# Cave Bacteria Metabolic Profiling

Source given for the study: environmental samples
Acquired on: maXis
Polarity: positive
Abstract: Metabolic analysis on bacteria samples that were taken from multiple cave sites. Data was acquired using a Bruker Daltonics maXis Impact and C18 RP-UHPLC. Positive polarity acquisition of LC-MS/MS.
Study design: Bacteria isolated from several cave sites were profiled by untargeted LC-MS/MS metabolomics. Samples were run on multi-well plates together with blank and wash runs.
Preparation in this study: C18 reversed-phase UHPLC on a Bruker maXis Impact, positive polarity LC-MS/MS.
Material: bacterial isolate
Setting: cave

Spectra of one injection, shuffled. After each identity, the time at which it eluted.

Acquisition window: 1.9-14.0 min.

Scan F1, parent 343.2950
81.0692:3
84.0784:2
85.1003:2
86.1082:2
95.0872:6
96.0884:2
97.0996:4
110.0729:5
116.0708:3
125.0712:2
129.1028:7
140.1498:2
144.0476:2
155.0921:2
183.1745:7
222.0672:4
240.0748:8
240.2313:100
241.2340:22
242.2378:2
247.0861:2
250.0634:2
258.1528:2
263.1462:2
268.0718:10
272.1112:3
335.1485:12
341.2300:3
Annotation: Composition C19H39N2O3+; not identified further. Estimated probability 0.98. tR 5.26 min.
Annotated peaks: 240.2313: C15H30NO+ | 183.1745: C12H23O+ | 129.1028: C6H13N2O+ | 95.0872: C7H11+

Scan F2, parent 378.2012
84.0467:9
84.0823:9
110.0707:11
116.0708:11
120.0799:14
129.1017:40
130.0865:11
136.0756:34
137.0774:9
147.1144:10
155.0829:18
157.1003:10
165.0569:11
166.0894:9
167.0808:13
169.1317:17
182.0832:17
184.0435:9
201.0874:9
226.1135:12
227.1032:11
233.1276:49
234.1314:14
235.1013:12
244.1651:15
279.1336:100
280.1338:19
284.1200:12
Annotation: Likely formula C19H27N3O5 ([M+H]+, ion C19H28N3O5+). Class: Carboxylic acids and derivatives. Estimated probability 0.94. tR 2.37 min.
Structure candidates for C19H27N3O5 [M+H]+, most likely first: Val-Pro-Tyr, CC(C)C(N)C(=O)N1CCCC1C(=O)NC(Cc1ccc(O)cc1)C(=O)O 53% | none of these 47%
Annotated peaks: 280.1338: C18H18NO2+ (CH10N2O3 lost) | 279.1336: C14H19N2O4+ (C5H9NO lost) | 244.1651: C11H22N3O3+ | 233.1276: C13H17N2O2+ | 227.1032: C10H15N2O4+ | 201.0874: C8H13N2O4+ | 182.0832: C9H12NO3+ | 169.1317: C9H17N2O+ | 167.0808: C8H11N2O2+ | 157.1003: C12H13+ | 155.0829: C7H11N2O2+ | 147.1144: C6H15N2O2+ | 136.0756: C8H10NO+ | 130.0865: C6H12NO2+ | 129.1017: C6H13N2O+ | 120.0799: C8H10N+ | 116.0708: C5H10NO2+ | 110.0707: C5H8N3+ | 84.0823: C5H10N+

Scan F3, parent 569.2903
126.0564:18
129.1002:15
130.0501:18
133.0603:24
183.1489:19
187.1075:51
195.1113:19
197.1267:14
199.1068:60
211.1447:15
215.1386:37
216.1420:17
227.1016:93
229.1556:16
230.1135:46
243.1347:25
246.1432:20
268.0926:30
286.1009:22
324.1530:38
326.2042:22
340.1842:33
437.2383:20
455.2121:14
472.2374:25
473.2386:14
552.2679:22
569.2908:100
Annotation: Likely formula C25H40N6O9 ([M+H]+, ion C25H41N6O9+). Class: Polypeptides. Estimated probability 0.95. tR 2.07 min.
Structure candidates for C25H40N6O9 [M+H]+, most likely first: CCC(C)C(NC(=O)C(CCC(=O)O)NC(=O)C1CCCN1C(=O)C1CCCN1)C(=O)NC(CC(N)=O)C(=O)O 18% | CC(C)CC(NC(=O)C(CCC(=O)O)NC(=O)C1CCCN1C(=O)C1CCCN1)C(=O)NC(CC(N)=O)C(=O)O (in silico) 4% | none of these 78%
Annotated peaks: 569.2908: C25H41N6O9+ (precursor) | 552.2679: C25H38N5O9+ (NH3 lost) | 472.2374: C20H34N5O8+ (C5H7NO lost) | 455.2121: C20H31N4O8+ | 268.0926: C11H14N3O5+ | 246.1432: C10H20N3O4+ | 230.1135: C9H16N3O4+ | 229.1556: C11H21N2O3+ | 215.1386: C10H19N2O3+ | 211.1447: C11H19N2O2+ | 199.1068: C9H15N2O3+ | 187.1075: C8H15N2O3+ | 183.1489: C10H19N2O+ | 133.0603: C4H9N2O3+ | 130.0501: C5H8NO3+ | 126.0564: C6H8NO2+

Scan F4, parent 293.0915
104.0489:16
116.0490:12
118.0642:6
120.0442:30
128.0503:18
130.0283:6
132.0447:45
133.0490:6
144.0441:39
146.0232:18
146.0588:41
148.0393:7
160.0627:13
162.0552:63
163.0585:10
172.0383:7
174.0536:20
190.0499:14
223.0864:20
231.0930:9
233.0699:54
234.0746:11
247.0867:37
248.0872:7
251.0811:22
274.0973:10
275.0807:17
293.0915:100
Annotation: Likely formula C17H12N2O3 ([M+H]+, ion C17H13N2O3+). Estimated probability 0.88. tR 4.14 min.
Structure candidates, most likely first: O=C1CC2(O)c3ccccc3N3C(=O)c4ccccc4N1C32 as [M+H]+ 18% | 2-[(2,5-dioxo-1-phenylpyrrolidin-3-yl)amino]benzoic acid, O=C(O)c1ccccc1NC1CC(=O)N(c2ccccc2)C1=O as [M+H-H2O]+ 7% | 3-(1,2-benzoxazol-3-yl)-1-phenylpyrrolidine-2,5-dione, O=C1CC(c2noc3ccccc23)C(=O)N1c1ccccc1 as [M+H]+ 4% | none of these 71%
Annotated peaks: 293.0915: C17H13N2O3+ (precursor) | 275.0807: C17H11N2O2+ (H2O lost) | 251.0811: C15H11N2O2+ (C2H2O lost) | 247.0867: C16H11N2O+ (CH2O2 lost) | 233.0699: C15H9N2O+ (C2H4O2 lost) | 231.0930: C16H11N2+ (CH2O3 lost) | 223.0864: C14H11N2O+ (C3H2O2 lost) | 190.0499: C10H8NO3+ | 174.0536: C10H8NO2+ | 172.0383: C10H6NO2+ | 162.0552: C9H8NO2+ | 148.0393: C8H6NO2+ | 146.0588: C9H8NO+ | 144.0441: C9H6NO+ | 132.0447: C8H6NO+ | 128.0503: C9H6N+ | 120.0442: C7H6NO+ | 118.0642: C8H8N+ | 116.0490: C8H6N+ | 104.0489: C7H6N+

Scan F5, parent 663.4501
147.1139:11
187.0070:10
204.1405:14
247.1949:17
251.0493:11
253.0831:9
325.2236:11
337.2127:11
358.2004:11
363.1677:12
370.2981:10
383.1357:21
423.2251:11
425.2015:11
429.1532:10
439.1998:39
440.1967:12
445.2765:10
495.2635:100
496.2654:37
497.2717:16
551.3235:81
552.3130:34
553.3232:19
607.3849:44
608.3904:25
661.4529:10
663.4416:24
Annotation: Composition C42H64O4P+; not identified further. Class: Organic phosphoric acids and derivatives. Estimated probability 0.96. tR 11.57 min.
Structure candidates for C42H63O4P [M+H]+, most likely first: Tris(2,4-di-tert-butylphenyl)phosphate, CC(C)(C)c1ccc(OP(=O)(Oc2ccc(C(C)(C)C)cc2C(C)(C)C)Oc2ccc(C(C)(C)C)cc2C(C)(C)C)c(C(C)(C)C)c1 18% | none of these 82%
Annotated peaks: 607.3849: C38H56O4P+ (C4H8 lost) | 551.3235: C34H48O4P+ | 495.2635: C30H40O4P+ | 439.1998: C26H32O4P+

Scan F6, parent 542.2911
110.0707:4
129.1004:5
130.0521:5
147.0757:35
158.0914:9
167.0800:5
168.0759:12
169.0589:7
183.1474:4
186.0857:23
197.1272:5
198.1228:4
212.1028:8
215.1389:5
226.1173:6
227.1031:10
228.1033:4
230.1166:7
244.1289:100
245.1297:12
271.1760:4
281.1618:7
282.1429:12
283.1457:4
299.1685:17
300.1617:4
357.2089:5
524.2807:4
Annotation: Likely formula C23H39N7O8 ([M+H]+, ion C23H40N7O8+). Class: Polypeptides. Estimated probability 0.95. tR 2.11 min.
Annotated peaks: 215.1389: C10H19N2O3+ | 212.1028: C9H14N3O3+ | 198.1228: C9H16N3O2+ | 168.0759: C7H10N3O2+ | 147.0757: C5H11N2O3+ | 110.0707: C5H8N3+

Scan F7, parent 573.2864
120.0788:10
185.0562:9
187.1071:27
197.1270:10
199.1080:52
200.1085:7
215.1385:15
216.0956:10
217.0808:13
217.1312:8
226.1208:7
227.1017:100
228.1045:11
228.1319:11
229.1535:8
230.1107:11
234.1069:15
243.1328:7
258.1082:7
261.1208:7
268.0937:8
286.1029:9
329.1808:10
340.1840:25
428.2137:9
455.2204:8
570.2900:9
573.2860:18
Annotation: Likely formula C24H40N6O10 ([M+H]+, ion C24H41N6O10+). Estimated probability 0.90. tR 2.04 min.
Annotated peaks: 573.2860: C24H41N6O10+ (precursor) | 455.2204: C19H31N6O7+ | 268.0937: C11H14N3O5+ | 258.1082: C10H16N3O5+ | 234.1069: C8H16N3O5+ | 229.1535: C11H21N2O3+ | 215.1385: C10H19N2O3+ | 199.1080: C9H15N2O3+ | 187.1071: C8H15N2O3+

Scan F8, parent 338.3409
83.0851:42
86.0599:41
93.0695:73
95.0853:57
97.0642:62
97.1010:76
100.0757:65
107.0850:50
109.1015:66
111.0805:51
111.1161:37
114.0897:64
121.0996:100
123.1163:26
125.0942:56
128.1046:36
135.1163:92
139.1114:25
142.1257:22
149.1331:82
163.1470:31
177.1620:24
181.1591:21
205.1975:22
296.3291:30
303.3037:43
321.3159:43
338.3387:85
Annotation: Best ion formula, uncertain: C22H44NO+. Estimated probability 0.80. tR 9.53 min.
Annotated peaks: 338.3387: C22H44NO+ (precursor) | 321.3159: C22H41O+ (NH3 lost) | 303.3037: C22H39+ (H2O + NH3 lost) | 296.3291: C20H42N+ (C2H2O lost) | 181.1591: C12H21O+ | 177.1620: C13H21+ | 163.1470: C12H19+ | 149.1331: C11H17+ | 139.1114: C9H15O+ | 135.1163: C10H15+ | 123.1163: C9H15+ | 121.0996: C9H13+ | 114.0897: C6H12NO+ | 111.1161: C8H15+ | 111.0805: C7H11O+ | 109.1015: C8H13+ | 107.0850: C8H11+ | 100.0757: C5H10NO+ | 97.1010: C7H13+ | 97.0642: C6H9O+ | 95.0853: C7H11+ | 93.0695: C7H9+ | 86.0599: C4H8NO+ | 83.0851: C6H11+
